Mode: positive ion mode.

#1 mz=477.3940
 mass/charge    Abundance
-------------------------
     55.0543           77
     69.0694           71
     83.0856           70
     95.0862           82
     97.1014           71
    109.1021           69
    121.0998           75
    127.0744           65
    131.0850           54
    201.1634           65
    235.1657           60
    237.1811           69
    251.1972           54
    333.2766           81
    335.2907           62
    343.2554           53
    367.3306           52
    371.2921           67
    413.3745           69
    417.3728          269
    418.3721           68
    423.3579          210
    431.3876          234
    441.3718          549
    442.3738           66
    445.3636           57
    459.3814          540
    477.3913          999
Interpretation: Composition C30H53O4+; not identified further. (p = 0.98).
Peaks:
55.0543 = C4H7+
69.0694 = C5H9+
83.0856 = C6H11+
95.0862 = C7H11+
97.1014 = C7H13+
109.1021 = C8H13+
121.0998 = C9H13+
127.0744 = C7H11O2+
131.0850 = C10H11+
201.1634 = C15H21+
333.2766 = C22H37O2+ loss of C8H16O2
413.3745 = C29H49O+ loss of CH2O2 + H2O
417.3728 = C28H49O2+ loss of C2H4O2
423.3579 = C30H47O+ loss of 3 H2O
431.3876 = C29H51O2+ loss of CH2O2
441.3718 = C30H49O2+ loss of 2 H2O
445.3636 = C29H49O3+ loss of CH4O
459.3814 = C30H51O3+ loss of H2O
477.3913 = C30H53O4+ precursor

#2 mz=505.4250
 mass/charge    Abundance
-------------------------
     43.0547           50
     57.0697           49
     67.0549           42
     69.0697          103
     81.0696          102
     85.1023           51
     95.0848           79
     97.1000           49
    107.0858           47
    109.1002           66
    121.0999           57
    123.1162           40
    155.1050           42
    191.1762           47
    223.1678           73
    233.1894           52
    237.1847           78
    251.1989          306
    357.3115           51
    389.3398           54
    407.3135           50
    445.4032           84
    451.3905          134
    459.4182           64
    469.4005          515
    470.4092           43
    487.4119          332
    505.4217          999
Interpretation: Composition C32H57O4+; not identified further. (p = 0.97).
Peaks:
43.0547 = C3H7+
57.0697 = C4H9+
67.0549 = C5H7+
69.0697 = C5H9+
81.0696 = C6H9+
85.1023 = C6H13+
95.0848 = C7H11+
97.1000 = C7H13+
107.0858 = C8H11+
109.1002 = C8H13+
121.0999 = C9H13+
123.1162 = C9H15+
155.1050 = C9H15O2+
223.1678 = C14H23O2+
233.1894 = C16H25O+
237.1847 = C15H25O2+
251.1989 = C16H27O2+
389.3398 = C26H45O2+ loss of C6H12O2
407.3135 = C25H43O4+ loss of C7H14
445.4032 = C30H53O2+ loss of C2H4O2
451.3905 = C32H51O+ loss of 3 H2O
459.4182 = C31H55O2+ loss of CH2O2
469.4005 = C32H53O2+ loss of 2 H2O
487.4119 = C32H55O3+ loss of H2O
505.4217 = C32H57O4+ precursor

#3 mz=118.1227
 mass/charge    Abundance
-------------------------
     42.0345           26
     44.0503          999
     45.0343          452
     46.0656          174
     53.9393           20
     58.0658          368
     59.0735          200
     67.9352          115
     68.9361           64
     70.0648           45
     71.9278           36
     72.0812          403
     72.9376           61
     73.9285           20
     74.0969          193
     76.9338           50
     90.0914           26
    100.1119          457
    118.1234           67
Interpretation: Level 2: N,N-Diethylethanolamine | C6H15NO | [M+H]+ | C(O)CN(CC)CC. (Organonitrogen compounds).
Peaks:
44.0503 = C2H6N+ loss of C4H10O
45.0343 = C2H5O+ loss of C4H11N
46.0656 = C2H8N+ loss of C4H8O
58.0658 = C3H8N+ loss of C3H8O
70.0648 = C4H8N+ loss of C2H8O
72.0812 = C4H10N+ loss of C2H6O
74.0969 = C4H12N+ loss of C2H4O
100.1119 = C6H14N+ loss of H2O
118.1234 = C6H16NO+ precursor

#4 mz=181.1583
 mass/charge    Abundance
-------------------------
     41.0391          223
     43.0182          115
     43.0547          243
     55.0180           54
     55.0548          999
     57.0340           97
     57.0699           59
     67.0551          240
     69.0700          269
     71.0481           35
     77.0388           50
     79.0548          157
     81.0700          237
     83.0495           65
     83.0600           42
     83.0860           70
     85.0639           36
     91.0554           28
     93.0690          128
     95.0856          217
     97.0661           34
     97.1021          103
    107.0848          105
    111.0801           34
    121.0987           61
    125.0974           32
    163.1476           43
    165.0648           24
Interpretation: Composition C12H21O+; not identified further. (p = 1.00).
Peaks:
41.0391 = C3H5+ loss of C9H16O
43.0182 = C2H3O+ loss of C10H18
43.0547 = C3H7+ loss of C9H14O
55.0180 = C3H3O+ loss of C9H18
55.0548 = C4H7+ loss of C8H14O
57.0340 = C3H5O+ loss of C9H16
57.0699 = C4H9+ loss of C8H12O
67.0551 = C5H7+ loss of C7H14O
69.0700 = C5H9+ loss of C7H12O
77.0388 = C6H5+ loss of C6H16O
79.0548 = C6H7+ loss of C6H14O
81.0700 = C6H9+ loss of C6H12O
83.0495 = C5H7O+ loss of C7H14
83.0860 = C6H11+ loss of C6H10O
93.0690 = C7H9+ loss of C5H12O
95.0856 = C7H11+ loss of C5H10O
97.1021 = C7H13+ loss of C5H8O
107.0848 = C8H11+ loss of C4H10O
163.1476 = C12H19+ loss of H2O

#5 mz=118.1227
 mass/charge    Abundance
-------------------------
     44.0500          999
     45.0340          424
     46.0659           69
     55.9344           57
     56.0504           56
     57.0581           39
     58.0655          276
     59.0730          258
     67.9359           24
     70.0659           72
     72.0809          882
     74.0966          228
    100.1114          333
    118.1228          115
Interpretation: N,N-Diethylethanolamine, C6H15NO, [M+H]+, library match (level 2). SMILES CCN(CC)CCO. Compound class: Organic nitrogen compounds > Organonitrogen compounds.
Peaks:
44.0500 = C2H6N+ loss of C4H10O
45.0340 = C2H5O+ loss of C4H11N
46.0659 = C2H8N+ loss of C4H8O
56.0504 = C3H6N+ loss of C3H10O
58.0655 = C3H8N+ loss of C3H8O
70.0659 = C4H8N+ loss of C2H8O
72.0809 = C4H10N+ loss of C2H6O
74.0966 = C4H12N+ loss of C2H4O
100.1114 = C6H14N+ loss of H2O
118.1228 = C6H16NO+ precursor

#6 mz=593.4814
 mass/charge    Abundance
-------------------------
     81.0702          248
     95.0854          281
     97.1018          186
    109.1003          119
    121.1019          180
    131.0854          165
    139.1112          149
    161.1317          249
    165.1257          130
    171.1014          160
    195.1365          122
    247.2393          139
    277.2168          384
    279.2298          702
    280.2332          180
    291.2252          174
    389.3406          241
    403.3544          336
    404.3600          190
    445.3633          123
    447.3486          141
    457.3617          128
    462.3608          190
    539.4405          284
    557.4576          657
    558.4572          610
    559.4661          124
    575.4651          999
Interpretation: Composition C36H65O6+; not identified further. (p = 0.94).
Peaks:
81.0702 = C6H9+
95.0854 = C7H11+
97.1018 = C7H13+
109.1003 = C8H13+
121.1019 = C9H13+
131.0854 = C10H11+
139.1112 = C9H15O+
161.1317 = C12H17+
165.1257 = C11H17O+
171.1014 = C9H15O3+
195.1365 = C12H19O2+
277.2168 = C18H29O2+
279.2298 = C18H31O2+
389.3406 = C26H45O2+
403.3544 = C27H47O2+ loss of C9H18O4
445.3633 = C29H49O3+ loss of C7H16O3
447.3486 = C28H47O4+ loss of C8H18O2
539.4405 = C36H59O3+ loss of 3 H2O
557.4576 = C36H61O4+ loss of 2 H2O
575.4651 = C36H63O5+ loss of H2O

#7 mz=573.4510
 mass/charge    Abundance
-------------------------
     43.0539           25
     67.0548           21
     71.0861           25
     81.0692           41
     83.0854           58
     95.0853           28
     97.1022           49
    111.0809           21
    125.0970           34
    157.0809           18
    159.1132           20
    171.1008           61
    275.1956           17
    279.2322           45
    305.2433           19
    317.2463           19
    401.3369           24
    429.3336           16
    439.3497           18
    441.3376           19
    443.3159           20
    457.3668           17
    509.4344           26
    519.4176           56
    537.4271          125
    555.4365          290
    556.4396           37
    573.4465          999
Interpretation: Composition C36H61O5+; not identified further. (p = 0.96).
Peaks:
43.0539 = C3H7+
67.0548 = C5H7+
71.0861 = C5H11+
81.0692 = C6H9+
83.0854 = C6H11+
95.0853 = C7H11+
97.1022 = C7H13+
111.0809 = C7H11O+
125.0970 = C8H13O+
171.1008 = C9H15O3+
279.2322 = C18H31O2+
317.2463 = C21H33O2+
429.3336 = C28H45O3+ loss of C8H16O2
441.3376 = C29H45O3+ loss of C7H16O2
443.3159 = C28H43O4+ loss of C8H18O
457.3668 = C30H49O3+ loss of C6H12O2
509.4344 = C35H57O2+ loss of CH2O2 + H2O
519.4176 = C36H55O2+ loss of 3 H2O
537.4271 = C36H57O3+ loss of 2 H2O
555.4365 = C36H59O4+ loss of H2O
573.4465 = C36H61O5+ precursor

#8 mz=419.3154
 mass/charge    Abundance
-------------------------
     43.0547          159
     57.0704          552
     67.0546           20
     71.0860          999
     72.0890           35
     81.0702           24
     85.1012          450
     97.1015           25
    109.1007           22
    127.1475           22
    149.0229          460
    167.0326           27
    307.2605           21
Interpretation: Bis(3,5,5-trimethylhexyl) phthalate, C26H42O4, [M+H]+, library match (level 2). SMILES CC(CCOC(=O)c1ccccc1C(=O)OCCC(C)CC(C)(C)C)CC(C)(C)C Regioisomers cannot be ruled out by MS2.
Peaks:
43.0547 = C3H7+
57.0704 = C4H9+
71.0860 = C5H11+
85.1012 = C6H13+
127.1475 = C9H19+
149.0229 = C8H5O3+
167.0326 = C8H7O4+

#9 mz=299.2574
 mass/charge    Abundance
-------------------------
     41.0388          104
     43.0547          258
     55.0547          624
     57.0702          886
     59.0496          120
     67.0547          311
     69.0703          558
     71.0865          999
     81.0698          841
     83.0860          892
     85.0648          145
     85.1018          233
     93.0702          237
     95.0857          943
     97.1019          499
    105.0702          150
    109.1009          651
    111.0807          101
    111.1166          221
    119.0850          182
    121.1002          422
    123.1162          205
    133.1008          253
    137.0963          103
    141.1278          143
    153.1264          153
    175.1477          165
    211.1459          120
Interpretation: Composition C18H35O3+; not identified further. Class: Fatty Acyls. (p = 1.00).
Peaks:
41.0388 = C3H5+
43.0547 = C3H7+
55.0547 = C4H7+
57.0702 = C4H9+
59.0496 = C3H7O+
67.0547 = C5H7+
69.0703 = C5H9+
71.0865 = C5H11+
81.0698 = C6H9+
83.0860 = C6H11+
85.0648 = C5H9O+
85.1018 = C6H13+
93.0702 = C7H9+
95.0857 = C7H11+
97.1019 = C7H13+
105.0702 = C8H9+ loss of C10H26O3
109.1009 = C8H13+ loss of C10H22O3
111.0807 = C7H11O+ loss of C11H24O2
111.1166 = C8H15+ loss of C10H20O3
119.0850 = C9H11+ loss of C9H24O3
121.1002 = C9H13+ loss of C9H22O3
123.1162 = C9H15+ loss of C9H20O3
133.1008 = C10H13+ loss of C8H22O3
137.0963 = C9H13O+ loss of C9H22O2
141.1278 = C9H17O+ loss of C9H18O2
153.1264 = C10H17O+ loss of C8H18O2

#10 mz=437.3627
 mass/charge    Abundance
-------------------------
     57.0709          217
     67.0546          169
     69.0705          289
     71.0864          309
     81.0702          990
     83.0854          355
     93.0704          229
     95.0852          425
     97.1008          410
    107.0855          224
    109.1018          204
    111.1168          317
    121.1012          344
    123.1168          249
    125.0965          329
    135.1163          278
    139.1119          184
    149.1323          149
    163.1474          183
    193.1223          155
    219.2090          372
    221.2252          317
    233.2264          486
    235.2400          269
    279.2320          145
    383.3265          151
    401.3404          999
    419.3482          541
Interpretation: Composition C27H49O4+; not identified further. (p = 0.98).
Peaks:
57.0709 = C4H9+
67.0546 = C5H7+
69.0705 = C5H9+
71.0864 = C5H11+
81.0702 = C6H9+
83.0854 = C6H11+
93.0704 = C7H9+
95.0852 = C7H11+
97.1008 = C7H13+
107.0855 = C8H11+
109.1018 = C8H13+
111.1168 = C8H15+
121.1012 = C9H13+
123.1168 = C9H15+
125.0965 = C8H13O+
135.1163 = C10H15+
139.1119 = C9H15O+
149.1323 = C11H17+
163.1474 = C12H19+
193.1223 = C12H17O2+
219.2090 = C16H27+
221.2252 = C16H29+
233.2264 = C17H29+
235.2400 = C17H31+
279.2320 = C18H31O2+ loss of C9H18O2
401.3404 = C27H45O2+ loss of 2 H2O
419.3482 = C27H47O3+ loss of H2O

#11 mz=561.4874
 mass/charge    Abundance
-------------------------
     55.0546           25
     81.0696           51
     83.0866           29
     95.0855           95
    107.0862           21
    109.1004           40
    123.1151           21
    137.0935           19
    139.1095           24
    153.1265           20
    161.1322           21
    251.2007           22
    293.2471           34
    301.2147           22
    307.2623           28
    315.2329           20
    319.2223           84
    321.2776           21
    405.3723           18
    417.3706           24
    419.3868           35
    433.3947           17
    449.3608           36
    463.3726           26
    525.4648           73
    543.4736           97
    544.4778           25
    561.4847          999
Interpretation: Composition C36H65O4+; not identified further. Class: Fatty Acyls. (p = 0.99).
Peaks:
55.0546 = C4H7+
81.0696 = C6H9+
83.0866 = C6H11+
95.0855 = C7H11+
107.0862 = C8H11+
109.1004 = C8H13+
153.1265 = C10H17O+
161.1322 = C12H17+
251.2007 = C16H27O2+
293.2471 = C19H33O2+
301.2147 = C20H29O2+
307.2623 = C20H35O2+
321.2776 = C21H37O2+
405.3723 = C27H49O2+ loss of C9H16O2
417.3706 = C28H49O2+ loss of C8H16O2
419.3868 = C28H51O2+ loss of C8H14O2
449.3608 = C28H49O4+ loss of C8H16
525.4648 = C36H61O2+ loss of 2 H2O
543.4736 = C36H63O3+ loss of H2O
561.4847 = C36H65O4+ precursor

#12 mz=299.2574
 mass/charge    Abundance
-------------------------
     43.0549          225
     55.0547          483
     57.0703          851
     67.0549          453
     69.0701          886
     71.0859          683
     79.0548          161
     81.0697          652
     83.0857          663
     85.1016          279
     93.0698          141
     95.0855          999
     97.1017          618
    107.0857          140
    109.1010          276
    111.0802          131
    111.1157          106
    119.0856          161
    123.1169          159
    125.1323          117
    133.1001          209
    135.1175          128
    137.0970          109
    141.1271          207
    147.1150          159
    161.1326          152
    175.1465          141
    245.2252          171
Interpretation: Composition C18H35O3+; not identified further. Class: Fatty Acyls. (p = 1.00).
Peaks:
43.0549 = C3H7+
55.0547 = C4H7+
57.0703 = C4H9+
67.0549 = C5H7+
69.0701 = C5H9+
71.0859 = C5H11+
79.0548 = C6H7+
81.0697 = C6H9+
83.0857 = C6H11+
85.1016 = C6H13+
93.0698 = C7H9+
95.0855 = C7H11+
97.1017 = C7H13+
107.0857 = C8H11+ loss of C10H24O3
109.1010 = C8H13+ loss of C10H22O3
111.0802 = C7H11O+ loss of C11H24O2
111.1157 = C8H15+ loss of C10H20O3
119.0856 = C9H11+ loss of C9H24O3
123.1169 = C9H15+ loss of C9H20O3
125.1323 = C9H17+ loss of C9H18O3
133.1001 = C10H13+ loss of C8H22O3
135.1175 = C10H15+ loss of C8H20O3
137.0970 = C9H13O+ loss of C9H22O2
141.1271 = C9H17O+ loss of C9H18O2
161.1326 = C12H17+ loss of C6H18O3
245.2252 = C18H29+ loss of 3 H2O

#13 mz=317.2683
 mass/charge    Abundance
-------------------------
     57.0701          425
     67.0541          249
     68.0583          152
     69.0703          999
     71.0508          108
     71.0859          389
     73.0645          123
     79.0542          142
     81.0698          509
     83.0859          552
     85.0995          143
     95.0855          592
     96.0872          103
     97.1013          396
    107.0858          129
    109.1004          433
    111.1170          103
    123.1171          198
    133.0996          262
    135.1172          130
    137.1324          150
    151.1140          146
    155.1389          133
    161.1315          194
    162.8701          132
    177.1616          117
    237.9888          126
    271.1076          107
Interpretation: Composition C18H37O4+; not identified further. Class: Fatty Acyls. (p = 1.00).
Peaks:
57.0701 = C4H9+
67.0541 = C5H7+
69.0703 = C5H9+
71.0859 = C5H11+
73.0645 = C4H9O+
79.0542 = C6H7+
81.0698 = C6H9+
83.0859 = C6H11+
95.0855 = C7H11+
97.1013 = C7H13+
107.0858 = C8H11+
109.1004 = C8H13+
111.1170 = C8H15+
123.1171 = C9H15+ loss of C9H22O4
133.0996 = C10H13+ loss of C8H24O4
135.1172 = C10H15+ loss of C8H22O4
137.1324 = C10H17+ loss of C8H20O4
161.1315 = C12H17+ loss of C6H20O4

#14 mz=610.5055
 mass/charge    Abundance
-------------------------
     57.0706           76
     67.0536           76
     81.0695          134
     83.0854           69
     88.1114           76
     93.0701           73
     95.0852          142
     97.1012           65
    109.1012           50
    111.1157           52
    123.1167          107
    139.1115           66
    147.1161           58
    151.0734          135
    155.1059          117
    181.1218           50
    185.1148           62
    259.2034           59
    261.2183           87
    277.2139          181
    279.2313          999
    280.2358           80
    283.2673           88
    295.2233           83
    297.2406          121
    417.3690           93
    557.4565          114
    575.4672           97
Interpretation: Ion C36H68NO6+, likely [M+NH4]+ of C36H64O6; structure open. (p = 0.92).
Peaks:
57.0706 = C4H9+
67.0536 = C5H7+
81.0695 = C6H9+
83.0854 = C6H11+
93.0701 = C7H9+
95.0852 = C7H11+
97.1012 = C7H13+
109.1012 = C8H13+
111.1157 = C8H15+
123.1167 = C9H15+
139.1115 = C9H15O+
147.1161 = C11H15+
155.1059 = C9H15O2+
181.1218 = C11H17O2+
259.2034 = C18H27O+
277.2139 = C18H29O2+
279.2313 = C18H31O2+
297.2406 = C18H33O3+
417.3690 = C28H49O2+ loss of C8H19NO4
557.4565 = C36H61O4+ loss of 2 H2O + NH3
575.4672 = C36H63O5+ loss of H2O + NH3

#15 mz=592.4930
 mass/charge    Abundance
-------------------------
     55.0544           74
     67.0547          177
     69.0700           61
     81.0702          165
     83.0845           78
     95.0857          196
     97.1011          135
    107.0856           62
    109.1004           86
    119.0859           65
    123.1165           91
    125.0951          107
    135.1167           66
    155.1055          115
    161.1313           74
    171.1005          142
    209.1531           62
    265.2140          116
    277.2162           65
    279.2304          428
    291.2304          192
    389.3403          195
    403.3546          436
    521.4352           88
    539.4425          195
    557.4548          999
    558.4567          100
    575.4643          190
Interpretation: Composition C36H66NO5+; not identified further. This ion alone may not settle the call. (p = 0.90).
Peaks:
55.0544 = C4H7+
67.0547 = C5H7+
69.0700 = C5H9+
81.0702 = C6H9+
83.0845 = C6H11+
95.0857 = C7H11+
97.1011 = C7H13+
107.0856 = C8H11+
109.1004 = C8H13+
119.0859 = C9H11+
123.1165 = C9H15+
125.0951 = C8H13O+
135.1167 = C10H15+
155.1055 = C9H15O2+
161.1313 = C12H17+
171.1005 = C9H15O3+
209.1531 = C13H21O2+
265.2140 = C17H29O2+
277.2162 = C18H29O2+
279.2304 = C18H31O2+
291.2304 = C19H31O2+
389.3403 = C26H45O2+
403.3546 = C27H47O2+ loss of C9H19NO3
521.4352 = C36H57O2+ loss of H9NO3
539.4425 = C36H59O3+ loss of 2 H2O + NH3
557.4548 = C36H61O4+ loss of H2O + NH3
575.4643 = C36H63O5+ loss of NH3

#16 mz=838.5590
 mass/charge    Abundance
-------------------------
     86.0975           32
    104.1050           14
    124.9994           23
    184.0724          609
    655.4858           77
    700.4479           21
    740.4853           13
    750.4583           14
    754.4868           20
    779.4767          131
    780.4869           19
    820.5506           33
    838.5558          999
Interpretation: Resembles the [M+H]+ spectrum of PC 36:5 (m/z 780.5538); the precursor differs by +C2H2O2. So [M+H]+ of C46H80NO10P. The link is tentative.
Peaks:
124.9994 = C2H6O4P+
184.0724 = C5H15NO4P+
838.5558 = C46H81NO10P+ precursor

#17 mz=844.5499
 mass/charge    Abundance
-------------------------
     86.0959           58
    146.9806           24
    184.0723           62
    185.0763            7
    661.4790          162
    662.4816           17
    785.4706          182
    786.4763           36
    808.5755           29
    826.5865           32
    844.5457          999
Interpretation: [M+Na]+ of PC 38:6;O, C46H80NO9P. (p = 0.93).
Peaks:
86.0959 = C5H12N+
146.9806 = C2H5NaO4P+
785.4706 = C43H71NaO9P+ loss of C3H9N
844.5457 = C46H80NNaO9P+ precursor

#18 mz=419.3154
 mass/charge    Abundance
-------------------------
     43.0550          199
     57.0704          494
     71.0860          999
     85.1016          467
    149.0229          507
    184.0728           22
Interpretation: Bis(3,5,5-trimethylhexyl) phthalate, C26H42O4, [M+H]+, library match (level 2). SMILES CC(CCOC(=O)c1ccccc1C(=O)OCCC(C)CC(C)(C)C)CC(C)(C)C Regioisomers cannot be ruled out by MS2.
Peaks:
43.0550 = C3H7+
57.0704 = C4H9+
71.0860 = C5H11+
85.1016 = C6H13+
149.0229 = C8H5O3+

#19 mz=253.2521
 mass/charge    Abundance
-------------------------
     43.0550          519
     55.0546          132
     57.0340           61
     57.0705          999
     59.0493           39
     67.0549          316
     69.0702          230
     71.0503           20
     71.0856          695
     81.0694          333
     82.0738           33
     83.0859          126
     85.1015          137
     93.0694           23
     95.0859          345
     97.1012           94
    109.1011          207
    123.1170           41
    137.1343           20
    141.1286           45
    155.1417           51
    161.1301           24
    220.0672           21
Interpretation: Level 3: related to the [M+H-H2O]+ ion of stearic acid, CCCCCCCCCCCCCCCCCC(=O)O, with -CH2 (-14.0157 Da). That gives C17H33O+. The scaffold is a hypothesis.
Peaks:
43.0550 = C3H7+
55.0546 = C4H7+ loss of C13H26O
57.0340 = C3H5O+ loss of C14H28
57.0705 = C4H9+ loss of C13H24O
67.0549 = C5H7+ loss of C12H26O
69.0702 = C5H9+ loss of C12H24O
71.0856 = C5H11+ loss of C12H22O
81.0694 = C6H9+ loss of C11H24O
83.0859 = C6H11+ loss of C11H22O
85.1015 = C6H13+ loss of C11H20O
93.0694 = C7H9+ loss of C10H24O
95.0859 = C7H11+ loss of C10H22O
97.1012 = C7H13+ loss of C10H20O
109.1011 = C8H13+ loss of C9H20O
123.1170 = C9H15+ loss of C8H18O

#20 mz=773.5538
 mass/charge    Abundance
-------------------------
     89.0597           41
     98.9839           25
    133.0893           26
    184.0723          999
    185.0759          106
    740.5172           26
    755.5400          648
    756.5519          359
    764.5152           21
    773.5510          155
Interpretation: Unassigned.

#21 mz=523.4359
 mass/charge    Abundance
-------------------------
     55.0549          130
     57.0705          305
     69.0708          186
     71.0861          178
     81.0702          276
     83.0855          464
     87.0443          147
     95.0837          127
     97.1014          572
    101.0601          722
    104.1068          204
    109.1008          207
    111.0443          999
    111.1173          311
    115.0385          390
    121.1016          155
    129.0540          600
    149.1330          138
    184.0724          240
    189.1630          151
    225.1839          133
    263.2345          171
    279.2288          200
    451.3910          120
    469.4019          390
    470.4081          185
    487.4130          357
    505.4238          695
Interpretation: Ion formula probably C32H59O5+. (p = 0.69).
Peaks:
55.0549 = C4H7+
57.0705 = C4H9+
69.0708 = C5H9+
71.0861 = C5H11+
81.0702 = C6H9+
83.0855 = C6H11+
87.0443 = C4H7O2+
97.1014 = C7H13+
101.0601 = C5H9O2+
109.1008 = C8H13+
111.0443 = C6H7O2+
111.1173 = C8H15+
115.0385 = C5H7O3+
121.1016 = C9H13+
129.0540 = C6H9O3+
149.1330 = C11H17+
184.0724 = C9H12O4+•
189.1630 = C14H21+
225.1839 = C14H25O2+
263.2345 = C18H31O+
451.3910 = C32H51O+ loss of H8O4
469.4019 = C32H53O2+ loss of 3 H2O
487.4130 = C32H55O3+ loss of 2 H2O
505.4238 = C32H57O4+ loss of H2O

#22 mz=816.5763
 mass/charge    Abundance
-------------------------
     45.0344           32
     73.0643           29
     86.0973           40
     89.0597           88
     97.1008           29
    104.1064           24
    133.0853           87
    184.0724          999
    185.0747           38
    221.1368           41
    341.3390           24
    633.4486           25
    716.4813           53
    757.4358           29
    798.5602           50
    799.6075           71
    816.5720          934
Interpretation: No annotation.

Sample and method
Organism or sample type: Homo sapiens
Instrument: 6545 Q-TOF LC/MS
Dataset: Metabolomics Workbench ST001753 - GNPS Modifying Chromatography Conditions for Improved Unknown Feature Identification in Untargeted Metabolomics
Tags: GNPS
